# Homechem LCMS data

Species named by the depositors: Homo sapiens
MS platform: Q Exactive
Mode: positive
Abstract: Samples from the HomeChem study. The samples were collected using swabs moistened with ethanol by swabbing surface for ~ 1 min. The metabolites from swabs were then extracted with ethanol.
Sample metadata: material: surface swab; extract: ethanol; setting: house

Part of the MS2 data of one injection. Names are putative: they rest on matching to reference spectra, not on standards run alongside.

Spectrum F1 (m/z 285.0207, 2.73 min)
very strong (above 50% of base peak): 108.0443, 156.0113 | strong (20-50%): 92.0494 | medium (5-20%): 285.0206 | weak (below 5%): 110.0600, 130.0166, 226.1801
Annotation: Neutral formula C10H9ClN4O2S ([M+H]+); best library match Sulfachloropyridazine, SMILES Nc1ccc(S(=O)(=O)Nc2ccc(Cl)nn2)cc1. No standard was run, so an isomer is possible. (Benzene and substituted derivatives).
Assigned peaks: 92.0494: C6H6N+ (piece *c1ccc(N)cc1); 108.0443: C6H6NO+ (C4H4ClN3OS lost); 110.0600: C6H8NO+ (C4H2ClN3OS lost); 130.0166: C4H5ClN3+ (piece *Nc1ccc(Cl)nn1); 156.0113: C6H6NO2S+ (piece *S(=O)(=O)c1ccc(N)cc1); 285.0206: C10H10ClN4O2S+ precursor

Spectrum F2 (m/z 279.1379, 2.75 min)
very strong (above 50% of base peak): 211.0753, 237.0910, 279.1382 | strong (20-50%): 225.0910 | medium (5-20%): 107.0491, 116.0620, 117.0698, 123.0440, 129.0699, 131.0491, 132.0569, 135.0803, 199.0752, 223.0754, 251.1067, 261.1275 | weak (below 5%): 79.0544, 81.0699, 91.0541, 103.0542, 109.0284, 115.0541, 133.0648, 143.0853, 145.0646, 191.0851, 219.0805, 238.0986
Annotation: Ion formula C19H19O2+; adduct and structure open.
Assigned peaks: 79.0544: C6H7+; 81.0699: C6H9+ (C13H10O2 lost); 91.0541: C7H7+ (C12H12O2 lost); 103.0542: C8H7+ (C11H12O2 lost); 107.0491: C7H7O+ (C12H12O lost); 109.0284: C6H5O2+ (C13H14 lost); 115.0541: C9H7+ (C10H12O2 lost); 117.0698: C9H9+ (C10H10O2 lost); 123.0440: C7H7O2+ (C12H12 lost); 129.0699: C10H9+ (C9H10O2 lost); 131.0491: C9H7O+ (C10H12O lost); 132.0569: C9H8O+•; 133.0648: C9H9O+ (C10H10O lost); 143.0853: C11H11+ (C8H8O2 lost); 145.0646: C10H9O+ (C9H10O lost); 191.0851: C15H11+ (C4H8O2 lost); 199.0752: C13H11O2+ (C6H8 lost); 211.0753: C14H11O2+ (C5H8 lost); 219.0805: C16H11O+ (C3H8O lost); 223.0754: C15H11O2+ (C4H8 lost); 225.0910: C15H13O2+ (C4H6 lost); 237.0910: C16H13O2+ (C3H6 lost); 251.1067: C17H15O2+ (C2H4 lost); 261.1275: C19H17O+ (H2O lost); 279.1382: C19H19O2+ precursor

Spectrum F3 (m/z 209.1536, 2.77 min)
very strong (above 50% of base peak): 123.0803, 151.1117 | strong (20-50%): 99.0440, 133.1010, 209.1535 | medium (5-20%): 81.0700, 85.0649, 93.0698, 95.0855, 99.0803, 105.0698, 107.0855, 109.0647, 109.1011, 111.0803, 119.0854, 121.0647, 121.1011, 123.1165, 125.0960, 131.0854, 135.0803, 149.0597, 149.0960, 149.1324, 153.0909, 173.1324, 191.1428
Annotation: Ion formula C13H21O2+; adduct and structure open.
Assigned peaks: 81.0700: C6H9+ (C7H12O2 lost); 85.0649: C5H9O+ (C8H12O lost); 93.0698: C7H9+ (C6H12O2 lost); 95.0855: C7H11+ (C6H10O2 lost); 99.0440: C5H7O2+ (C8H14 lost); 99.0803: C6H11O+ (C7H10O lost); 105.0698: C8H9+ (C5H12O2 lost); 107.0855: C8H11+ (C5H10O2 lost); 109.0647: C7H9O+ (C6H12O lost); 109.1011: C8H13+ (C5H8O2 lost); 111.0803: C7H11O+ (C6H10O lost); 119.0854: C9H11+ (C4H10O2 lost); 121.0647: C8H9O+ (C5H12O lost); 121.1011: C9H13+ (C4H8O2 lost); 123.0803: C8H11O+ (C5H10O lost); 123.1165: C9H15+ (C4H6O2 lost); 131.0854: C10H11+ (C3H10O2 lost); 133.1010: C10H13+ (C3H8O2 lost); 149.0960: C10H13O+ (C3H8O lost); 149.1324: C11H17+ (C2H4O2 lost); 151.1117: C10H15O+ (C3H6O lost); 153.0909: C9H13O2+ (C4H8 lost); 173.1324: C13H17+ (2 H2O lost); 191.1428: C13H19O+ (H2O lost); 209.1535: C13H21O2+ precursor

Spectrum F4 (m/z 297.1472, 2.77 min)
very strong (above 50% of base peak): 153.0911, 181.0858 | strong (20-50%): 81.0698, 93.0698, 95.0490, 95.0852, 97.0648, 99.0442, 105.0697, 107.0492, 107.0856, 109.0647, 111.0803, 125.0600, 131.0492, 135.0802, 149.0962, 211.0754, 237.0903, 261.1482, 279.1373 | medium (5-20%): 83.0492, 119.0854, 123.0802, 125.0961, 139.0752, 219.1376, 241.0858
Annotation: Ion formula C19H21O3+; adduct and structure open. This ion alone may not settle the call.
Assigned peaks: 81.0698: C6H9+; 83.0492: C5H7O+; 93.0698: C7H9+; 95.0490: C6H7O+; 95.0852: C7H11+; 97.0648: C6H9O+; 99.0442: C5H7O2+ (C14H14O lost); 105.0697: C8H9+ (C11H12O3 lost); 107.0492: C7H7O+ (C12H14O2 lost); 107.0856: C8H11+ (C11H10O3 lost); 109.0647: C7H9O+ (C12H12O2 lost); 111.0803: C7H11O+ (C12H10O2 lost); 119.0854: C9H11+ (C10H10O3 lost); 123.0802: C8H11O+ (C11H10O2 lost); 125.0600: C7H9O2+ (C12H12O lost); 131.0492: C9H7O+ (C10H14O2 lost); 139.0752: C8H11O2+ (C11H10O lost); 149.0962: C10H13O+ (C9H8O2 lost); 153.0911: C9H13O2+ (C10H8O lost); 181.0858: C10H13O3+ (C9H8 lost); 211.0754: C14H11O2+ (C5H10O lost); 237.0903: C16H13O2+ (C3H8O lost); 241.0858: C15H13O3+ (C4H8 lost); 279.1373: C19H19O2+ (H2O lost)

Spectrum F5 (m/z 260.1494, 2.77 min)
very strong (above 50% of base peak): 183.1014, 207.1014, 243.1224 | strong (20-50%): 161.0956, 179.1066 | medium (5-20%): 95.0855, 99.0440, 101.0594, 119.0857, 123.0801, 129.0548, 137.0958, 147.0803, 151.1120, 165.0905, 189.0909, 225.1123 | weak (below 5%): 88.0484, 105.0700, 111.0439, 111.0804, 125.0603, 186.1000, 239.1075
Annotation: Likely formula C12H18O5 ([M+NH4]+, ion C12H22NO5+).
Structure candidates for C12H18O5 [M+NH4]+, most likely first: O=C(O)CC1CCC2OC3CC2(CCC3O)O1 0.09; 8-hydroxy-2,7-dimethyldeca-2,4-dienedioic acid, CC(=CC=CCC(C)C(O)CC(=O)O)C(=O)O 0.04; none of these 0.87
Assigned peaks: 95.0855: C7H11+ (C5H11NO5 lost); 99.0440: C5H7O2+ (C7H15NO3 lost); 101.0594: C5H9O2+ (C7H13NO3 lost); 105.0700: C8H9+ (C4H13NO5 lost); 119.0857: C9H11+ (C3H11NO5 lost); 123.0801: C8H11O+ (C4H11NO4 lost); 129.0548: C6H9O3+ (C6H13NO2 lost); 137.0958: C9H13O+ (C3H9NO4 lost); 147.0803: C10H11O+ (C2H11NO4 lost); 151.1120: C10H15O+ (C2H7NO4 lost); 161.0956: C11H13O+ (CH9NO4 lost); 165.0905: C10H13O2+ (C2H9NO3 lost); 179.1066: C11H15O2+ (CH7NO3 lost); 183.1014: C10H15O3+ (C2H7NO2 lost); 189.0909: C12H13O2+ (H9NO3 lost); 207.1014: C12H15O3+ (2 H2O + NH3 lost); 225.1123: C12H17O4+ (H2O + NH3 lost); 243.1224: C12H19O5+ (NH3 lost)

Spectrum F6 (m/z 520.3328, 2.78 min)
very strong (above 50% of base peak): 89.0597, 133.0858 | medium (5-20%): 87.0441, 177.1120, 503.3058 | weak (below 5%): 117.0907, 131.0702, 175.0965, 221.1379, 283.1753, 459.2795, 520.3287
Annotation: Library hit: undecaethylene glycol; C22H46O12; [M+NH4]+; C(COCCO)OCCOCCOCCOCCOCCOCCOCCOCCOCCO. A positional isomer or stereoisomer could give the same spectrum. (Organooxygen compounds).
Assigned peaks: 87.0441: C4H7O2+; 89.0597: C4H9O2+ (piece *CCOCCO); 131.0702: C6H11O3+; 133.0858: C6H13O3+ (piece *CCOCCOCCO); 175.0965: C8H15O4+; 177.1120: C8H17O4+ (piece *CCOCCOCCOCCO); 221.1379: C10H21O5+ (piece *CCOCCOCCOCCOCCO); 503.3058: C22H47O12+ (NH3 lost); 520.3287: C22H50NO12+ precursor

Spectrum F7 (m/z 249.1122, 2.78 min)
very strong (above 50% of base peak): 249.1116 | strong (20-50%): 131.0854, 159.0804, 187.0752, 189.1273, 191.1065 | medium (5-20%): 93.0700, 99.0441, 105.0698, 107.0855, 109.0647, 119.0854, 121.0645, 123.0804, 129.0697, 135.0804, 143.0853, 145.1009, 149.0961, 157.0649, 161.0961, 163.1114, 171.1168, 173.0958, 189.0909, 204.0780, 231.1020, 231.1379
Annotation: Ion formula C14H17O4+; adduct and structure open.
Assigned peaks: 93.0700: C7H9+ (C7H8O4 lost); 99.0441: C5H7O2+ (C9H10O2 lost); 105.0698: C8H9+ (C6H8O4 lost); 107.0855: C8H11+ (C6H6O4 lost); 109.0647: C7H9O+ (C7H8O3 lost); 119.0854: C9H11+ (C5H6O4 lost); 121.0645: C8H9O+ (C6H8O3 lost); 123.0804: C8H11O+ (C6H6O3 lost); 129.0697: C10H9+ (C4H8O4 lost); 131.0854: C10H11+ (C4H6O4 lost); 143.0853: C11H11+ (C3H6O4 lost); 145.1009: C11H13+ (C3H4O4 lost); 149.0961: C10H13O+ (C4H4O3 lost); 157.0649: C11H9O+ (C3H8O3 lost); 159.0804: C11H11O+ (C3H6O3 lost); 161.0961: C11H13O+ (C3H4O3 lost); 163.1114: C11H15O+ (C3H2O3 lost); 171.1168: C13H15+ (CH2O4 lost); 173.0958: C12H13O+ (C2H4O3 lost); 187.0752: C12H11O2+ (C2H6O2 lost); 189.0909: C12H13O2+ (C2H4O2 lost); 191.1065: C12H15O2+ (C2H2O2 lost); 204.0780: C12H12O3+•; 231.1020: C14H15O3+ (H2O lost); 249.1116: C14H17O4+ precursor

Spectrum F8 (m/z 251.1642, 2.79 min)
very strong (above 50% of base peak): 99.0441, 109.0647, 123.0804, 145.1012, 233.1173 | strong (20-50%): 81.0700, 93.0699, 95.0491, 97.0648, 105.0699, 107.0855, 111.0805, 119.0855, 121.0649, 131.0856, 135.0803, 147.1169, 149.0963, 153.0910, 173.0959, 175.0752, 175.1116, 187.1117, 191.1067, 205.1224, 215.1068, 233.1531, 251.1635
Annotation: Ion formula C15H23O3+; adduct and structure open.
Assigned peaks: 81.0700: C6H9+ (C9H14O3 lost); 93.0699: C7H9+ (C8H14O3 lost); 95.0491: C6H7O+ (C9H16O2 lost); 97.0648: C6H9O+ (C9H14O2 lost); 99.0441: C5H7O2+ (C10H16O lost); 105.0699: C8H9+ (C7H14O3 lost); 107.0855: C8H11+ (C7H12O3 lost); 109.0647: C7H9O+ (C8H14O2 lost); 111.0805: C7H11O+ (C8H12O2 lost); 119.0855: C9H11+ (C6H12O3 lost); 121.0649: C8H9O+ (C7H14O2 lost); 123.0804: C8H11O+ (C7H12O2 lost); 131.0856: C10H11+ (C5H12O3 lost); 145.1012: C11H13+ (C4H10O3 lost); 147.1169: C11H15+ (C4H8O3 lost); 149.0963: C10H13O+ (C5H10O2 lost); 153.0910: C9H13O2+ (C6H10O lost); 173.0959: C12H13O+ (C3H10O2 lost); 175.1116: C12H15O+ (C3H8O2 lost); 187.1117: C13H15O+ (C2H8O2 lost); 191.1067: C12H15O2+ (C3H8O lost); 205.1224: C13H17O2+ (C2H6O lost); 233.1531: C15H21O2+ (H2O lost); 251.1635: C15H23O3+ precursor

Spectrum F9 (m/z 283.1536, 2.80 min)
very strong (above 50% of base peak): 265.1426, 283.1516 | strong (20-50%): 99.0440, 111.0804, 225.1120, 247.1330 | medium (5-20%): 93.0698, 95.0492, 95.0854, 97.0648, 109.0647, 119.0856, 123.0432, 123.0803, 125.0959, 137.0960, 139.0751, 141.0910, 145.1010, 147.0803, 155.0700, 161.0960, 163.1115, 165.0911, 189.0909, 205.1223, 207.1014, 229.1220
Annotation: No confident match or formula.

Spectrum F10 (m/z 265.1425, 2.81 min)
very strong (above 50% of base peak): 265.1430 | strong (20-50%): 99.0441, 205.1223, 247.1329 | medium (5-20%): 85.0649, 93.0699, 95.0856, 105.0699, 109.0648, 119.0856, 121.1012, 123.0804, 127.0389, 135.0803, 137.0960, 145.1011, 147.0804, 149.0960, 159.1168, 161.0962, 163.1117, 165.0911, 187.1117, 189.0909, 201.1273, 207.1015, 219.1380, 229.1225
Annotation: Ion formula C15H21O4+; adduct and structure open.
Assigned peaks: 85.0649: C5H9O+ (C10H12O3 lost); 93.0699: C7H9+ (C8H12O4 lost); 95.0856: C7H11+ (C8H10O4 lost); 99.0441: C5H7O2+ (C10H14O2 lost); 105.0699: C8H9+ (C7H12O4 lost); 109.0648: C7H9O+ (C8H12O3 lost); 119.0856: C9H11+ (C6H10O4 lost); 121.1012: C9H13+ (C6H8O4 lost); 123.0804: C8H11O+ (C7H10O3 lost); 127.0389: C6H7O3+ (C9H14O lost); 137.0960: C9H13O+ (C6H8O3 lost); 145.1011: C11H13+ (C4H8O4 lost); 147.0804: C10H11O+ (C5H10O3 lost); 149.0960: C10H13O+ (C5H8O3 lost); 159.1168: C12H15+ (C3H6O4 lost); 161.0962: C11H13O+ (C4H8O3 lost); 163.1117: C11H15O+ (C4H6O3 lost); 165.0911: C10H13O2+ (C5H8O2 lost); 187.1117: C13H15O+ (C2H6O3 lost); 189.0909: C12H13O2+ (C3H8O2 lost); 201.1273: C14H17O+ (CH2O2 + H2O lost); 205.1223: C13H17O2+ (C2H4O2 lost); 207.1015: C12H15O3+ (C3H6O lost); 219.1380: C14H19O2+ (CH2O2 lost); 229.1225: C15H17O2+ (2 H2O lost); 247.1329: C15H19O3+ (H2O lost); 265.1430: C15H21O4+ precursor

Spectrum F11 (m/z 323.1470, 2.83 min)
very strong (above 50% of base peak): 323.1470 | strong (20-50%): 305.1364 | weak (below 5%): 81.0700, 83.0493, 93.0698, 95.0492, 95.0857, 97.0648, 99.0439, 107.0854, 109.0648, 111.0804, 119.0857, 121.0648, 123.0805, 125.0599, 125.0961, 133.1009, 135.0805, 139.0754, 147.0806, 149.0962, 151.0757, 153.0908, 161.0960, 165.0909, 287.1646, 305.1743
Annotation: Likely formula C15H24O6 ([M+Na]+, ion C15H24NaO6+).
Assigned peaks: 81.0700: C6H9+; 83.0493: C5H7O+; 93.0698: C7H9+; 95.0492: C6H7O+; 95.0857: C7H11+; 97.0648: C6H9O+; 99.0439: C5H7O2+; 107.0854: C8H11+; 109.0648: C7H9O+; 111.0804: C7H11O+; 119.0857: C9H11+; 121.0648: C8H9O+; 123.0805: C8H11O+; 125.0599: C7H9O2+ (C8H15NaO4 lost); 133.1009: C10H13+ (C5H11NaO6 lost); 139.0754: C8H11O2+ (C7H13NaO4 lost); 147.0806: C10H11O+ (C5H13NaO5 lost); 149.0962: C10H13O+ (C5H11NaO5 lost); 151.0757: C9H11O2+ (C6H13NaO4 lost); 153.0908: C9H13O2+ (C6H11NaO4 lost); 161.0960: C11H13O+ (C4H11NaO5 lost); 165.0909: C10H13O2+ (C5H11NaO4 lost); 305.1364: C15H22NaO5+ (H2O lost); 323.1470: C15H24NaO6+ precursor

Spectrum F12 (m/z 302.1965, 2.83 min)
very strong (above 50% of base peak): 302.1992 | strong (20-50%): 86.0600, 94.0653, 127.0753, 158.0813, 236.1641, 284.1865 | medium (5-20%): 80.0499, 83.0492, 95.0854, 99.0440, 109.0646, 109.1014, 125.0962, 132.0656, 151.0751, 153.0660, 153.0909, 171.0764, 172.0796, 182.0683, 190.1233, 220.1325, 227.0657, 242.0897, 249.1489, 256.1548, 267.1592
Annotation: Not annotated.

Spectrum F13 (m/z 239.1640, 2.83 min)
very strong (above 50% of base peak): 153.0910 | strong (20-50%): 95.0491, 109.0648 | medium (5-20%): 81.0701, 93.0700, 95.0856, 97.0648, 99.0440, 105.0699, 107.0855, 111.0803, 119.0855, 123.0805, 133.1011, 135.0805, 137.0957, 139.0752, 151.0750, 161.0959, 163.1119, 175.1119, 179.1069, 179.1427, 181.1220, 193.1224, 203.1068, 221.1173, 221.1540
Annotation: Ion formula C14H23O3+; adduct and structure open.
Assigned peaks: 81.0701: C6H9+ (C8H14O3 lost); 93.0700: C7H9+ (C7H14O3 lost); 95.0491: C6H7O+ (C8H16O2 lost); 95.0856: C7H11+ (C7H12O3 lost); 97.0648: C6H9O+ (C8H14O2 lost); 99.0440: C5H7O2+ (C9H16O lost); 105.0699: C8H9+ (C6H14O3 lost); 107.0855: C8H11+ (C6H12O3 lost); 109.0648: C7H9O+ (C7H14O2 lost); 111.0803: C7H11O+ (C7H12O2 lost); 119.0855: C9H11+ (C5H12O3 lost); 123.0805: C8H11O+ (C6H12O2 lost); 133.1011: C10H13+ (C4H10O3 lost); 137.0957: C9H13O+ (C5H10O2 lost); 139.0752: C8H11O2+ (C6H12O lost); 151.0750: C9H11O2+ (C5H12O lost); 153.0910: C9H13O2+ (C5H10O lost); 161.0959: C11H13O+ (C3H10O2 lost); 163.1119: C11H15O+ (C3H8O2 lost); 175.1119: C12H15O+ (C2H8O2 lost); 179.1069: C11H15O2+ (C3H8O lost); 179.1427: C12H19O+ (C2H4O2 lost); 181.1220: C11H17O2+ (C3H6O lost); 193.1224: C12H17O2+ (C2H6O lost); 221.1540: C14H21O2+ (H2O lost)

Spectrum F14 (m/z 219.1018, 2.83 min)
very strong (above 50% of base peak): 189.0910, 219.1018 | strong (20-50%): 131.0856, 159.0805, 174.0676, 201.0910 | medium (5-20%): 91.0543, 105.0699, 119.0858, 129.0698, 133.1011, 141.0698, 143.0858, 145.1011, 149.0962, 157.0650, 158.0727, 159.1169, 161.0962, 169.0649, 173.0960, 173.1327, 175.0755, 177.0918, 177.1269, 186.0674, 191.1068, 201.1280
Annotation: Ion formula C13H15O3+; adduct and structure open.
Assigned peaks: 91.0543: C7H7+ (C6H8O3 lost); 105.0699: C8H9+ (C5H6O3 lost); 119.0858: C9H11+ (C4H4O3 lost); 129.0698: C10H9+ (C3H6O3 lost); 131.0856: C10H11+ (C3H4O3 lost); 133.1011: C10H13+ (C3H2O3 lost); 141.0698: C11H9+ (C2H6O3 lost); 143.0858: C11H11+ (C2H4O3 lost); 145.1011: C11H13+ (C2H2O3 lost); 149.0962: C10H13O+ (C3H2O2 lost); 157.0650: C11H9O+ (C2H6O2 lost); 159.0805: C11H11O+ (C2H4O2 lost); 161.0962: C11H13O+ (C2H2O2 lost); 169.0649: C12H9O+ (CH6O2 lost); 173.0960: C12H13O+ (CH2O2 lost); 174.0676: C11H10O2+•; 175.0755: C11H11O2+ (C2H4O lost); 177.0918: C11H13O2+ (C2H2O lost); 186.0674: C12H10O2+•; 189.0910: C12H13O2+ (CH2O lost); 191.1068: C12H15O2+ (CO lost); 201.0910: C13H13O2+ (H2O lost); 219.1018: C13H15O3+ precursor

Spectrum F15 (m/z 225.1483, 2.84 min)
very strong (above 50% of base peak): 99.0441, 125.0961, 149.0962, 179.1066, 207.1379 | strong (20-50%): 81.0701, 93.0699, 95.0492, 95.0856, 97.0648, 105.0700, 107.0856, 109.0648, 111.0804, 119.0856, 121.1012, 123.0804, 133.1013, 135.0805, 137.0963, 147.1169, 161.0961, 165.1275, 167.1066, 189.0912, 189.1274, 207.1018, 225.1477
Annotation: Likely formula C13H20O3 ([M+H]+, ion C13H21O3+).
Assigned peaks: 81.0701: C6H9+ (C7H12O3 lost); 93.0699: C7H9+ (C6H12O3 lost); 95.0492: C6H7O+ (C7H14O2 lost); 95.0856: C7H11+ (C6H10O3 lost); 97.0648: C6H9O+ (C7H12O2 lost); 99.0441: C5H7O2+ (C8H14O lost); 105.0700: C8H9+ (C5H12O3 lost); 107.0856: C8H11+ (C5H10O3 lost); 109.0648: C7H9O+ (C6H12O2 lost); 111.0804: C7H11O+ (C6H10O2 lost); 119.0856: C9H11+ (C4H10O3 lost); 121.1012: C9H13+ (C4H8O3 lost); 123.0804: C8H11O+ (C5H10O2 lost); 133.1013: C10H13+ (C3H8O3 lost); 137.0963: C9H13O+ (C4H8O2 lost); 147.1169: C11H15+ (C2H6O3 lost); 149.0962: C10H13O+ (C3H8O2 lost); 161.0961: C11H13O+ (C2H8O2 lost); 165.1275: C11H17O+ (C2H4O2 lost); 167.1066: C10H15O2+ (C3H6O lost); 179.1066: C11H15O2+ (C2H6O lost); 189.1274: C13H17O+ (2 H2O lost); 207.1379: C13H19O2+ (H2O lost); 225.1477: C13H21O3+ precursor

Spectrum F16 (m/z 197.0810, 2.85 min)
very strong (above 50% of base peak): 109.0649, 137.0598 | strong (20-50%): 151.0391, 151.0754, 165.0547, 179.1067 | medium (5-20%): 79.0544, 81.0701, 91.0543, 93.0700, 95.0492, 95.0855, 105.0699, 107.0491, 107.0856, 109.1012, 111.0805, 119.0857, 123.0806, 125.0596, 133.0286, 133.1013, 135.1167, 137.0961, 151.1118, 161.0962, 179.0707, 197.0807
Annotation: Ion formula C10H13O4+; adduct and structure open.
Assigned peaks: 79.0544: C6H7+ (C4H6O4 lost); 81.0701: C6H9+ (C4H4O4 lost); 91.0543: C7H7+ (C3H6O4 lost); 93.0700: C7H9+ (C3H4O4 lost); 95.0492: C6H7O+ (C4H6O3 lost); 95.0855: C7H11+ (C3H2O4 lost); 105.0699: C8H9+ (C2H4O4 lost); 107.0491: C7H7O+ (C3H6O3 lost); 107.0856: C8H11+ (C2H2O4 lost); 109.0649: C7H9O+ (C3H4O3 lost); 109.1012: C8H13+ (C2O4 lost); 111.0805: C7H11O+ (C3H2O3 lost); 119.0857: C9H11+ (CH2O4 lost); 123.0806: C8H11O+ (C2H2O3 lost); 125.0596: C7H9O2+ (C3H4O2 lost); 133.0286: C8H5O2+ (C2H8O2 lost); 137.0598: C8H9O2+ (C2H4O2 lost); 151.0391: C8H7O3+ (C2H6O lost); 151.0754: C9H11O2+ (CH2O2 lost); 165.0547: C9H9O3+ (CH4O lost); 179.0707: C10H11O3+ (H2O lost); 197.0807: C10H13O4+ precursor

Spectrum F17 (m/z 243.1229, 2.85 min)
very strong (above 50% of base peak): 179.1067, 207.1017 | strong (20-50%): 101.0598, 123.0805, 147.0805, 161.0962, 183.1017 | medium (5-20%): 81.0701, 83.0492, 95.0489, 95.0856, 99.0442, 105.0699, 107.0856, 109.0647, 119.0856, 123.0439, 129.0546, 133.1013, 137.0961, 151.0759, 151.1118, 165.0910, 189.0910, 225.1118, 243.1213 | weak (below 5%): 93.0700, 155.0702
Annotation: Likely formula C12H18O5 ([M+H]+, ion C12H19O5+).
Assigned peaks: 81.0701: C6H9+ (C6H10O5 lost); 83.0492: C5H7O+ (C7H12O4 lost); 93.0700: C7H9+ (C5H10O5 lost); 95.0489: C6H7O+ (C6H12O4 lost); 95.0856: C7H11+ (C5H8O5 lost); 99.0442: C5H7O2+ (C7H12O3 lost); 101.0598: C5H9O2+ (C7H10O3 lost); 105.0699: C8H9+ (C4H10O5 lost); 107.0856: C8H11+ (C4H8O5 lost); 109.0647: C7H9O+ (C5H10O4 lost); 119.0856: C9H11+ (C3H8O5 lost); 123.0439: C7H7O2+ (C5H12O3 lost); 123.0805: C8H11O+ (C4H8O4 lost); 129.0546: C6H9O3+ (C6H10O2 lost); 133.1013: C10H13+ (C2H6O5 lost); 137.0961: C9H13O+ (C3H6O4 lost); 147.0805: C10H11O+ (C2H8O4 lost); 151.0759: C9H11O2+ (C3H8O3 lost); 151.1118: C10H15O+ (C2H4O4 lost); 155.0702: C8H11O3+ (C4H8O2 lost); 161.0962: C11H13O+ (CH6O4 lost); 165.0910: C10H13O2+ (C2H6O3 lost); 179.1067: C11H15O2+ (CH2O2 + H2O lost); 183.1017: C10H15O3+ (C2H4O2 lost); 189.0910: C12H13O2+ (3 H2O lost); 207.1017: C12H15O3+ (2 H2O lost); 225.1118: C12H17O4+ (H2O lost); 243.1213: C12H19O5+ precursor

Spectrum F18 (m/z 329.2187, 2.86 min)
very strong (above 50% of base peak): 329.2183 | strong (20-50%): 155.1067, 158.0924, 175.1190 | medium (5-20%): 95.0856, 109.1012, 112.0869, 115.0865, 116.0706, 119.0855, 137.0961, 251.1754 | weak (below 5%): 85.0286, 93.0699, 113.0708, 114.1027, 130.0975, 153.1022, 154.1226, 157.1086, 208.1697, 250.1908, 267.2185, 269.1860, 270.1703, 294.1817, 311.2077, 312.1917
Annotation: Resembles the [M+H]+ spectrum of a known compound (CCCC=CC(=O)NC(CCCNC(=N)N)C(=O)O, m/z 271.1765); the precursor differs by +C3H6O. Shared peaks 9, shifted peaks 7. Likely C15H28N4O4, observed as [M+H]+. The scaffold is a hypothesis.
Assigned peaks: 112.0869: C5H10N3+; 113.0708: C5H9N2O+; 114.1027: C5H12N3+; 115.0865: C5H11N2O+; 116.0706: C5H10NO2+; 130.0975: C5H12N3O+ (C10H17NO3 lost); 137.0961: C9H13O+ (C6H16N4O3 lost); 155.1067: C9H15O2+ (C6H14N4O2 lost); 158.0924: C6H12N3O2+ (C9H17NO2 lost); 175.1190: C6H15N4O2+ (C9H14O2 lost); 251.1754: C14H23N2O2+ (CH6N2O2 lost); 269.1860: C14H25N2O3+ (CH4N2O lost); 270.1703: C14H24NO4+ (CH5N3 lost); 311.2077: C15H27N4O3+ (H2O lost); 312.1917: C15H26N3O4+ (NH3 lost); 329.2183: C15H29N4O4+ precursor

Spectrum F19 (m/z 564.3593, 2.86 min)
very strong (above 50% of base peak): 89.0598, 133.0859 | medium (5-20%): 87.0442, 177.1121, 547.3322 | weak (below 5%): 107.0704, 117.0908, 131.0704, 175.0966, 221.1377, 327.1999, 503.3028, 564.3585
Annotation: [M+NH4]+, C24H50O13, O(CCOCCOCCO)CCOCCOCCOCCOCCOCCOCCOCCOCCO, dodecaethylene glycol [level 2].
Assigned peaks: 87.0442: C4H7O2+; 89.0598: C4H9O2+ (piece *CCOCCO); 117.0908: C6H13O2+; 131.0704: C6H11O3+; 133.0859: C6H13O3+ (piece *CCOCCOCCO); 175.0966: C8H15O4+; 177.1121: C8H17O4+ (piece *CCOCCOCCOCCO); 221.1377: C10H21O5+ (piece *CCOCCOCCOCCOCCO); 547.3322: C24H51O13+ (NH3 lost); 564.3585: C24H54NO13+ precursor

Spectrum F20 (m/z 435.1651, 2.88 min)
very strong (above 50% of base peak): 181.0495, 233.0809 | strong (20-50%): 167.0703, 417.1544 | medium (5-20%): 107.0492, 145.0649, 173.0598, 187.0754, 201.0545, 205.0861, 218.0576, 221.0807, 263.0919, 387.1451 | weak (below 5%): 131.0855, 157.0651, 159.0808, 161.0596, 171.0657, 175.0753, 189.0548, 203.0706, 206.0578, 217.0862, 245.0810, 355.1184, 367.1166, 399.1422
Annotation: Likely formula C22H26O9 ([M+H]+, ion C22H27O9+). Class: Furanoid lignans.
Structure candidates for C22H26O9 [M+H]+, most likely first: Ciwujiatone, COc1cc(C(=O)C2COC(c3cc(OC)c(O)c(OC)c3)C2CO)cc(OC)c1O 0.45; COc1cc(C2OCC3C2COC3(O)c2cc(OC)c(O)c(OC)c2)cc(OC)c1O (in silico) 0.03; none of these 0.52
Assigned peaks: 107.0492: C7H7O+; 145.0649: C10H9O+; 161.0596: C10H9O2+; 167.0703: C9H11O3+; 173.0598: C11H9O2+; 181.0495: C9H9O4+; 187.0754: C12H11O2+; 189.0548: C11H9O3+; 201.0545: C12H9O3+; 205.0861: C12H13O3+; 221.0807: C12H13O4+; 233.0809: C13H13O4+; 263.0919: C14H15O5+ (C8H12O4 lost); 355.1184: C20H19O6+ (C2H8O3 lost); 367.1166: C21H19O6+ (CH8O3 lost); 387.1451: C21H23O7+ (CH4O2 lost); 399.1422: C22H23O7+ (2 H2O lost); 417.1544: C22H25O8+ (H2O lost)
